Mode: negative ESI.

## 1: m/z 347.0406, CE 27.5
59.0137 5 <C2H3O2->
93.0347 5 <C6H5O->
95.0137 4
109.0295 44 <C6H5O2->
111.0088 2
121.0295 35 <C7H5O2->
123.0088 12
123.0452 3
124.0171 6
125.0244 4 <C6H5O3->
135.0453 26 <C8H7O2->
137.0244 35 <C7H5O3->
149.0244 3
152.0119 3
166.9984 4
168.0059 5
177.0555 5
181.0143 3
189.0558 8
193.0144 2
213.0555 8 <C13H9O3->
221.0449 7
241.0505 6 <C14H9O4->
259.0610 12 <C14H11O5- (loss of C2O4)>
303.0508 100 <C15H11O7- (loss of CO2)>
304.0539 9
311.0775 10
347.0403 10 <C16H11O9- precursor>
-> Ion C16H11O9-, likely [M-H]- of C16H12O9; structure open. Confidence 0.96.

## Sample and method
Study organism: Bergenia purpurascens
Instrument: Q Exactive
Data set: Reference metabolome of Bergenia purpurascens, several tissues, redundant spectra removed
